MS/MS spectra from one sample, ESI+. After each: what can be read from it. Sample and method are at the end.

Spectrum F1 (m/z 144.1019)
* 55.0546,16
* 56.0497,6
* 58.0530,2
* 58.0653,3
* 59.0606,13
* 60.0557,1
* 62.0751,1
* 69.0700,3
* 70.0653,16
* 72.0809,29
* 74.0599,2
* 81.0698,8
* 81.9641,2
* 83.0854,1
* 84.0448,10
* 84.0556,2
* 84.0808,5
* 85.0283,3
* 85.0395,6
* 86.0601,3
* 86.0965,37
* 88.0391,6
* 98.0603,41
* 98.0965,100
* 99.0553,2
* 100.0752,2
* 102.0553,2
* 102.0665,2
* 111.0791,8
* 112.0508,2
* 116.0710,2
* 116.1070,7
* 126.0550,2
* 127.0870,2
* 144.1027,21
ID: Composition C7H14NO2+; not identified further. Estimated probability 1.00. Elutes at 5.4 min.
Peaks: 144.1027 C7H14NO2+ precursor; 116.1070 C6H14NO+; 98.0965 C6H12N+; 98.0603 C5H8NO+; 88.0391 C3H6NO2+; 86.0965 C5H12N+; 84.0808 C5H10N+; 84.0448 C4H6NO+; 81.0698 C6H9+; 72.0809 C4H10N+; 70.0653 C4H8N+; 56.0497 C3H6N+; 55.0546 C4H7+

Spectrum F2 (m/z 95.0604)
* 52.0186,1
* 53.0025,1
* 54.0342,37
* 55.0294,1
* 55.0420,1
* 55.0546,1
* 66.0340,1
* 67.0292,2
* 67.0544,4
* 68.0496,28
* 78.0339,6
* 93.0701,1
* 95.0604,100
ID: Composition C5H7N2+; not identified further. Class: Organonitrogen compounds. Estimated probability 1.00. Elutes at 5.4 min.
Peaks: 95.0604 C5H7N2+ precursor; 78.0339 C5H4N+; 68.0496 C4H6N+; 67.0292 C3H3N2+; 54.0342 C3H4N+

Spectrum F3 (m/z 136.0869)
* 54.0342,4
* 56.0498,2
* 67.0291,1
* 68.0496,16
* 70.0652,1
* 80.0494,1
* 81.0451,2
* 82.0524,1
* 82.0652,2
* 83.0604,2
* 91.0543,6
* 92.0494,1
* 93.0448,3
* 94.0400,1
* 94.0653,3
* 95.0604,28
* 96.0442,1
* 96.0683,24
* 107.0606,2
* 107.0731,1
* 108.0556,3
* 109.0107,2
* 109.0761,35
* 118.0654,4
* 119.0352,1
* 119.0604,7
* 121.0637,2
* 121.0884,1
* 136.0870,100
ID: Composition C7H10N3+; not identified further. Estimated probability 1.00. Elutes at 5.4 min.
Peaks: 136.0870 C7H10N3+ precursor; 119.0604 C7H7N2+; 109.0761 C6H9N2+; 108.0556 C5H6N3+; 107.0606 C6H7N2+; 95.0604 C5H7N2+; 94.0653 C6H8N+; 93.0448 C5H5N2+; 83.0604 C4H7N2+; 82.0652 C5H8N+; 81.0451 C4H5N2+; 80.0494 C5H6N+; 68.0496 C4H6N+; 56.0498 C3H6N+; 54.0342 C3H4N+

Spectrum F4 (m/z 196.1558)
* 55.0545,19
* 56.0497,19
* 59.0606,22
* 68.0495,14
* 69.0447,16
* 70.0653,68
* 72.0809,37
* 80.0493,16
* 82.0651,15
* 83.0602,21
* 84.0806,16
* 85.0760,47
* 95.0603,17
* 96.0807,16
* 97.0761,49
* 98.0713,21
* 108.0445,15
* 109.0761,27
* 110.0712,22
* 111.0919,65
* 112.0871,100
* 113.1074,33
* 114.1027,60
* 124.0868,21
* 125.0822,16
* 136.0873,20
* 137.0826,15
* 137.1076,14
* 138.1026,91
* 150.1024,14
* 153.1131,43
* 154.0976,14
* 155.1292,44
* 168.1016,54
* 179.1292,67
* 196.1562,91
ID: Composition C9H18N5+; not identified further. Estimated probability 0.98. Elutes at 5.4 min.
Peaks: 196.1562 C9H18N5+ precursor; 179.1292 C9H15N4+; 155.1292 C7H15N4+; 153.1131 C7H13N4+; 150.1024 C8H12N3+; 138.1026 C7H12N3+; 137.1076 C8H13N2+; 137.0826 C6H9N4+; 136.0873 C7H10N3+; 125.0822 C5H9N4+; 124.0868 C6H10N3+; 114.1027 C5H12N3+; 113.1074 C6H13N2+; 112.0871 C5H10N3+; 111.0919 C6H11N2+; 110.0712 C5H8N3+; 109.0761 C6H9N2+; 98.0713 C4H8N3+; 97.0761 C5H9N2+; 96.0807 C6H10N+; 95.0603 C5H7N2+; 85.0760 C4H9N2+; 84.0806 C5H10N+; 83.0602 C4H7N2+; 82.0651 C5H8N+; 80.0493 C5H6N+; 72.0809 C4H10N+; 70.0653 C4H8N+; 69.0447 C3H5N2+; 68.0495 C4H6N+; 59.0606 C2H7N2+; 56.0497 C3H6N+; 55.0545 C4H7+

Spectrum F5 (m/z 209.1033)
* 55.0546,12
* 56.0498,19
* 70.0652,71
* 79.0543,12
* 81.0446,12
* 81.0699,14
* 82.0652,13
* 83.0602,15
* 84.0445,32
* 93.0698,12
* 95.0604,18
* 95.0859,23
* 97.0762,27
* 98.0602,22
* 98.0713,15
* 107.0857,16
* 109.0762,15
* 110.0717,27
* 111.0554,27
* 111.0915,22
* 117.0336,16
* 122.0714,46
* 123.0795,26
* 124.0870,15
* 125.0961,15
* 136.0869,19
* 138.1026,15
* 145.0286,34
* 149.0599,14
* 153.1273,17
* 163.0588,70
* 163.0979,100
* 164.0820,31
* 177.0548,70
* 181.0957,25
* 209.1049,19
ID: Composition C9H13N4O2+; not identified further. Estimated probability 0.90. Elutes at 5.4 min.
Structure candidates for C9H14N4O3 [M+H-H2O]+, most likely first: 0.30 Carnosine, NCCC(=O)NC(Cc1cnc[nH]1)C(=O)O; 0.70 none of these
Peaks: 209.1049 C9H13N4O2+ precursor; 164.0820 C8H10N3O+; 163.0979 C8H11N4+; 138.1026 C7H12N3+; 136.0869 C7H10N3+; 124.0870 C6H10N3+; 123.0795 C6H9N3+•; 122.0714 C6H8N3+; 111.0915 C6H11N2+; 111.0554 C5H7N2O+; 110.0717 C5H8N3+; 109.0762 C6H9N2+; 98.0713 C4H8N3+; 98.0602 C5H8NO+; 97.0762 C5H9N2+; 95.0859 C7H11+; 95.0604 C5H7N2+; 93.0698 C7H9+; 84.0445 C4H6NO+; 83.0602 C4H7N2+; 82.0652 C5H8N+; 81.0699 C6H9+; 81.0446 C4H5N2+; 79.0543 C6H7+; 70.0652 C4H8N+; 56.0498 C3H6N+; 55.0546 C4H7+

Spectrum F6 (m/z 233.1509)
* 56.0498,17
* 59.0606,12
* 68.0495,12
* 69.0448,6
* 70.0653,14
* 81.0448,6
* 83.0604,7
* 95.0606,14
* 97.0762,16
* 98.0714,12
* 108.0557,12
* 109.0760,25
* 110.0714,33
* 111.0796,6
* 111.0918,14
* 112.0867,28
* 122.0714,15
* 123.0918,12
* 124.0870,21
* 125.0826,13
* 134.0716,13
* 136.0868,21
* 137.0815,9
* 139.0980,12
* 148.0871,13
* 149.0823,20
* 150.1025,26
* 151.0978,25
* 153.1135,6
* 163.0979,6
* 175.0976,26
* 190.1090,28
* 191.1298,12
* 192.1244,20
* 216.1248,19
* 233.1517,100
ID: Composition C11H17N6+; not identified further. This ion alone may not settle the call. Estimated probability 0.98. Elutes at 5.4 min.
Peaks: 233.1517 C11H17N6+ precursor; 216.1248 C11H14N5+; 192.1244 C9H14N5+; 191.1298 C10H15N4+; 190.1090 C9H12N5+; 175.0976 C9H11N4+; 163.0979 C8H11N4+; 153.1135 C7H13N4+; 151.0978 C7H11N4+; 150.1025 C8H12N3+; 149.0823 C7H9N4+; 148.0871 C8H10N3+; 139.0980 C6H11N4+; 137.0815 C6H9N4+; 136.0868 C7H10N3+; 134.0716 C7H8N3+; 125.0826 C5H9N4+; 124.0870 C6H10N3+; 123.0918 C7H11N2+; 122.0714 C6H8N3+; 112.0867 C5H10N3+; 111.0918 C6H11N2+; 110.0714 C5H8N3+; 109.0760 C6H9N2+; 108.0557 C5H6N3+; 98.0714 C4H8N3+; 97.0762 C5H9N2+; 95.0606 C5H7N2+; 83.0604 C4H7N2+; 81.0448 C4H5N2+; 70.0653 C4H8N+; 69.0448 C3H5N2+; 68.0495 C4H6N+; 59.0606 C2H7N2+; 56.0498 C3H6N+

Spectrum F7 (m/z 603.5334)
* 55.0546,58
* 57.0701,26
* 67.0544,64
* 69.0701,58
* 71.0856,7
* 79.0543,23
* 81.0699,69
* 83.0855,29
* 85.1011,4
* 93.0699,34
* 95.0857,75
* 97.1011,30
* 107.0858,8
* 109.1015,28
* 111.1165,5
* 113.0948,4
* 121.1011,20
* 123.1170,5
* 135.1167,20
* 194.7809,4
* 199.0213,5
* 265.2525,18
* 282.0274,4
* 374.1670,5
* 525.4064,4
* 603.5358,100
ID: Likely formula C39H72O5 ([M+H-H2O]+, ion C39H71O4+). Class: Glycerolipids. Estimated probability 0.94. Elutes at 5.5 min.
Peaks: 603.5358 C39H71O4+ precursor; 265.2525 C18H33O+; 135.1167 C10H15+; 123.1170 C9H15+; 121.1011 C9H13+; 111.1165 C8H15+; 109.1015 C8H13+; 107.0858 C8H11+; 97.1011 C7H13+; 95.0857 C7H11+; 93.0699 C7H9+; 85.1011 C6H13+; 83.0855 C6H11+; 81.0699 C6H9+; 79.0543 C6H7+; 71.0856 C5H11+; 69.0701 C5H9+; 67.0544 C5H7+; 57.0701 C4H9+; 55.0546 C4H7+

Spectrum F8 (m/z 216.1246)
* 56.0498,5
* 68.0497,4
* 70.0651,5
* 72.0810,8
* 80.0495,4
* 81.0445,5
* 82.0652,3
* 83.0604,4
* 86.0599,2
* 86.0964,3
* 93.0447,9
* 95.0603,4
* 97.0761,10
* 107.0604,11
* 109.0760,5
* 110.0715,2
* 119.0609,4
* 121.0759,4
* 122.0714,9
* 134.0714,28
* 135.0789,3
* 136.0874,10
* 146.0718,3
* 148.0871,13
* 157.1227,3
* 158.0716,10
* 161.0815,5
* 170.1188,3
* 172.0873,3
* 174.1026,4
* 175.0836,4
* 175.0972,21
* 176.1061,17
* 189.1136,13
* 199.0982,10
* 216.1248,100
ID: Composition C11H14N5+; not identified further. Estimated probability 1.00. Elutes at 5.5 min.
Peaks: 216.1248 C11H14N5+ precursor; 199.0982 C11H11N4+; 189.1136 C10H13N4+; 176.1061 C9H12N4+•; 175.0972 C9H11N4+; 174.1026 C10H12N3+; 172.0873 C10H10N3+; 161.0815 C8H9N4+; 158.0716 C9H8N3+; 148.0871 C8H10N3+; 146.0718 C8H8N3+; 136.0874 C7H10N3+; 135.0789 C7H9N3+•; 134.0714 C7H8N3+; 122.0714 C6H8N3+; 121.0759 C7H9N2+; 119.0609 C7H7N2+; 110.0715 C5H8N3+; 109.0760 C6H9N2+; 107.0604 C6H7N2+; 97.0761 C5H9N2+; 95.0603 C5H7N2+; 93.0447 C5H5N2+; 83.0604 C4H7N2+; 82.0652 C5H8N+; 81.0445 C4H5N2+; 80.0495 C5H6N+; 72.0810 C4H10N+; 70.0651 C4H8N+; 68.0497 C4H6N+; 56.0498 C3H6N+

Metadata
Organism or sample type: Mus musculus
Mass spectrometer: Q Exactive
Preparation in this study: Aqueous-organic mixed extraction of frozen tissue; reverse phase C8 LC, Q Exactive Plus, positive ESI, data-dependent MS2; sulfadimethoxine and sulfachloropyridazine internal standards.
This injection: treatment: Trypanosoma cruzi infection; time: 89 days post infection; method: reverse phase C8, positive ESI, Q Exactive Plus, ddMS2; material: colon contents
Study: Mice GIMap Large-Intestine Positive
